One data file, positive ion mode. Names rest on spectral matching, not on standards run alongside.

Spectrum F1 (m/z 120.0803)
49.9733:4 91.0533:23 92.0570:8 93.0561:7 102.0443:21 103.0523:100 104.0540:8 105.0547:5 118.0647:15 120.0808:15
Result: The ion is C8H10N+. Confidence 0.92. RT 0.6 min.
Assigned peaks: m/z 91.0533 C7H7+; m/z 103.0523 C8H7+; m/z 120.0808 C8H10N+ precursor

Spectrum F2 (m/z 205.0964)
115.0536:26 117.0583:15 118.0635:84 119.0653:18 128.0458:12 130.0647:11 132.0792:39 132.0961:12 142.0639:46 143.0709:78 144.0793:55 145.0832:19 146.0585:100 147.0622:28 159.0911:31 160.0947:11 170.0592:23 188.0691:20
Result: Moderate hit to Tryptophan, NC(Cc1c[nH]c2ccccc12)C(=O)O; C11H12N2O2 as [M+H]+. The formula is firmer than the structure. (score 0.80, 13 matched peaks). RT 0.8 min.
Assigned peaks: m/z 115.0536 C9H7+; m/z 118.0635 C8H8N+; m/z 130.0647 C9H8N+; m/z 132.0792 C9H10N+; m/z 142.0639 C10H8N+; m/z 144.0793 C10H10N+; m/z 146.0585 C9H8NO+; m/z 159.0911 C10H11N2+; m/z 170.0592 C11H8NO+; m/z 188.0691 C11H10NO2+

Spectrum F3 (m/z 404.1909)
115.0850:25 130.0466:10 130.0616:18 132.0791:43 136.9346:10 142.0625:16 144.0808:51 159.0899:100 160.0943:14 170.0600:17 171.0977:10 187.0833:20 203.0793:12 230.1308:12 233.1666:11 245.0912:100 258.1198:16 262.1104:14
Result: Ion C19H26N5O5+, likely [M+H]+ of C19H25N5O5; structure open. Likely class: Polypeptides. Confidence 0.93. RT 2.1 min.
Chance of each structure for C19H25N5O5 [M+H]+: 0.22 CC(N)C(=O)NC(C)C(=O)NC(Cc1c[nH]c2ccccc12)C(=O)NCC(=O)O (in silico); 0.78 none of these
Assigned peaks: m/z 115.0850 C5H11N2O+; m/z 132.0791 C9H10N+; m/z 144.0808 C10H10N+; m/z 159.0899 C10H11N2+; m/z 170.0600 C11H8NO+; m/z 203.0793 C11H11N2O2+; m/z 245.0912 C13H13N2O3+

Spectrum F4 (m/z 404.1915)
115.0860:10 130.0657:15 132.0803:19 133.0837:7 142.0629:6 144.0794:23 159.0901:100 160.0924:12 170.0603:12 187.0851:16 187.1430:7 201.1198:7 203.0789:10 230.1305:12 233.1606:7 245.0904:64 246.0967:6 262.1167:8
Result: Ion C19H26N5O5+, likely [M+H]+ of C19H25N5O5; structure open. Confidence 0.94. RT 2.1 min.
Chance of each structure for C19H25N5O5 [M+H]+: 0.22 CC(N)C(=O)NC(C)C(=O)NC(Cc1c[nH]c2ccccc12)C(=O)NCC(=O)O (in silico); 0.78 none of these
Assigned peaks: m/z 115.0860 C5H11N2O+; m/z 130.0657 C9H8N+; m/z 132.0803 C9H10N+; m/z 144.0794 C10H10N+; m/z 159.0901 C10H11N2+; m/z 170.0603 C11H8NO+; m/z 187.0851 C11H11N2O+; m/z 187.1430 C9H19N2O2+; m/z 245.0904 C13H13N2O3+; m/z 262.1167 C13H16N3O3+

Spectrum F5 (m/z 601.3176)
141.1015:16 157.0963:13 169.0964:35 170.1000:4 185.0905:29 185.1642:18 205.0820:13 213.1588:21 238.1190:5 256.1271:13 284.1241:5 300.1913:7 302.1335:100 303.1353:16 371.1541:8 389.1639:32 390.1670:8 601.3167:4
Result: Ion C26H45N6O10+, likely [M+H]+ of C26H44N6O10; structure open. Confidence 0.90. RT 2.2 min.
Assigned peaks: m/z 141.1015 C7H13N2O+; m/z 157.0963 C7H13N2O2+; m/z 169.0964 C8H13N2O2+; m/z 185.0905 C8H13N2O3+; m/z 185.1642 C10H21N2O+; m/z 213.1588 C11H21N2O2+; m/z 256.1271 C11H18N3O4+; m/z 300.1913 C14H26N3O4+; m/z 302.1335 C12H20N3O6+; m/z 371.1541 C15H23N4O7+; m/z 389.1639 C15H25N4O8+; m/z 601.3167 C26H45N6O10+ precursor

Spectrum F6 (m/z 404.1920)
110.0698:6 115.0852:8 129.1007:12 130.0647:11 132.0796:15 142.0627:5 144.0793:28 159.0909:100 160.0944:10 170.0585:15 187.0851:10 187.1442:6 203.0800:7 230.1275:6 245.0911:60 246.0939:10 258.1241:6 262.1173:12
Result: Ion C19H26N5O5+, likely [M+H]+ of C19H25N5O5; structure open. Confidence 0.96. RT 2.3 min.
Chance of each structure for C19H25N5O5 [M+H]+: 0.22 CC(N)C(=O)NC(C)C(=O)NC(Cc1c[nH]c2ccccc12)C(=O)NCC(=O)O (in silico); 0.78 none of these
Assigned peaks: m/z 110.0698 C5H8N3+; m/z 115.0852 C5H11N2O+; m/z 129.1007 C6H13N2O+; m/z 130.0647 C9H8N+; m/z 132.0796 C9H10N+; m/z 144.0793 C10H10N+; m/z 159.0909 C10H11N2+; m/z 170.0585 C11H8NO+; m/z 187.0851 C11H11N2O+; m/z 187.1442 C9H19N2O2+; m/z 203.0800 C11H11N2O2+; m/z 230.1275 C13H16N3O+; m/z 245.0911 C13H13N2O3+; m/z 262.1173 C13H16N3O3+

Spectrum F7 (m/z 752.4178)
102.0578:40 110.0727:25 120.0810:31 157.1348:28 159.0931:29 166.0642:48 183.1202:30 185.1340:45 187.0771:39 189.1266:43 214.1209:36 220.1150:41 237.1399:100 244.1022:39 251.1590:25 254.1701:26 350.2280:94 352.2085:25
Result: Formula only (level 4): C42H51F2N9O2, [M+H]+. RT 3.4 min.
Assigned peaks: m/z 159.0931 C7H12FN2O+; m/z 185.1340 C11H18FO+; m/z 187.0771 C7H9F2N4+; m/z 244.1022 C9H10N9+

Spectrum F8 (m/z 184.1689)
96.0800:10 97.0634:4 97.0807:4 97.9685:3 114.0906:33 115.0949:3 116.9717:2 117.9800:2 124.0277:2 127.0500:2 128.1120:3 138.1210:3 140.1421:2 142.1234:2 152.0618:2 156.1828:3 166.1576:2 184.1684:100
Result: Ion C11H22NO+, likely [M+H]+ of C11H21NO; structure open. Confidence 0.95. RT 3.8 min.
Assigned peaks: m/z 96.0800 C6H10N+; m/z 97.0634 C6H9O+; m/z 114.0906 C6H12NO+; m/z 140.1421 C9H18N+; m/z 166.1576 C11H20N+; m/z 184.1684 C11H22NO+ precursor

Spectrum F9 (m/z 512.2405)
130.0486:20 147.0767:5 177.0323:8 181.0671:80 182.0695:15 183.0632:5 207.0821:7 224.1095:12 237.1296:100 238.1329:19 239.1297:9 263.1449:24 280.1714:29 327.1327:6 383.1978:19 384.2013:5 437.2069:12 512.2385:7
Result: Ion C24H38N3O7S+, likely [M+H]+ of C24H37N3O7S; structure open. Likely class: Carboxylic acids and derivatives. Confidence 0.97. RT 3.8 min.
Chance of each structure for C24H37N3O7S [M+H]+: 0.23 CC(C)(C)c1cc(SCC(NC(=O)CCC(N)C(=O)O)C(=O)NCC(=O)O)cc(C(C)(C)C)c1O (in silico); 0.77 none of these
Assigned peaks: m/z 130.0486 C5H8NO3+; m/z 147.0767 C5H11N2O3+; m/z 181.0671 C10H13OS+; m/z 183.0632 C9H11O4+; m/z 207.0821 C12H15OS+; m/z 224.1095 C12H18NOS+; m/z 237.1296 C14H21OS+; m/z 239.1297 C10H23O4S+; m/z 263.1449 C16H23OS+; m/z 383.1978 C19H31N2O4S+; m/z 437.2069 C22H33N2O5S+; m/z 512.2385 C24H38N3O7S+ precursor

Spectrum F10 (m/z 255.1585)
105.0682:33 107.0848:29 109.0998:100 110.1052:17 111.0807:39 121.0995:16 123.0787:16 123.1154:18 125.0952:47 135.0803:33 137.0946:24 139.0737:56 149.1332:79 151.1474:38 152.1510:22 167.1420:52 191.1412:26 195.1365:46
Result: The ion is C14H23O4+. Confidence 1.00. RT 4.0 min.
Assigned peaks: m/z 105.0682 C8H9+; m/z 107.0848 C8H11+; m/z 109.0998 C8H13+; m/z 111.0807 C7H11O+; m/z 121.0995 C9H13+; m/z 123.0787 C8H11O+; m/z 123.1154 C9H15+; m/z 125.0952 C8H13O+; m/z 135.0803 C9H11O+; m/z 137.0946 C9H13O+; m/z 139.0737 C8H11O2+; m/z 151.1474 C11H19+; m/z 167.1420 C11H19O+; m/z 191.1412 C13H19O+; m/z 195.1365 C12H19O2+

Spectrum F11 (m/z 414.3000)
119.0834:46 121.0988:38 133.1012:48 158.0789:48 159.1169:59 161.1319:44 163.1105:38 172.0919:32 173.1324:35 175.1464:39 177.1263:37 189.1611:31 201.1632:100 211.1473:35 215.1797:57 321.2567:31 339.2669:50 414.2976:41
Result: The ion is C26H40NO3+. May be an in-source fragment. Confidence 1.00. RT 4.1 min.
Assigned peaks: m/z 133.1012 C10H13+; m/z 158.0789 C7H12NO3+; m/z 159.1169 C12H15+; m/z 161.1319 C12H17+; m/z 163.1105 C11H15O+; m/z 173.1324 C13H17+; m/z 175.1464 C13H19+; m/z 177.1263 C12H17O+; m/z 189.1611 C14H21+; m/z 201.1632 C15H21+; m/z 211.1473 C16H19+; m/z 215.1797 C16H23+; m/z 321.2567 C24H33+; m/z 339.2669 C24H35O+; m/z 414.2976 C26H40NO3+ precursor

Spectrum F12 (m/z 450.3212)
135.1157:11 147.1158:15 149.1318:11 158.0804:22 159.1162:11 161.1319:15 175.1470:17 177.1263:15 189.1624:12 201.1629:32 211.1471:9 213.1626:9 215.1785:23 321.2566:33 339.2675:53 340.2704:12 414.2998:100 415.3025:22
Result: The ion is C26H44NO5+. Likely class: Steroids and steroid derivatives. May be an in-source fragment. Confidence 1.00. RT 4.1 min.
Assigned peaks: m/z 135.1157 C10H15+; m/z 147.1158 C11H15+; m/z 149.1318 C11H17+; m/z 158.0804 C7H12NO3+; m/z 159.1162 C12H15+; m/z 161.1319 C12H17+; m/z 175.1470 C13H19+; m/z 177.1263 C12H17O+; m/z 189.1624 C14H21+; m/z 201.1629 C15H21+; m/z 211.1471 C16H19+; m/z 213.1626 C16H21+; m/z 215.1785 C16H23+; m/z 321.2566 C24H33+; m/z 339.2675 C24H35O+; m/z 414.2998 C26H40NO3+

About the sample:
Source: Homo sapiens
Acquired on: maXis
Preparation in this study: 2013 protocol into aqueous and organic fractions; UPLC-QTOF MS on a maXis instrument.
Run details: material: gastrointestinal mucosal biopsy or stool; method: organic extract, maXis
Title: Human dataset
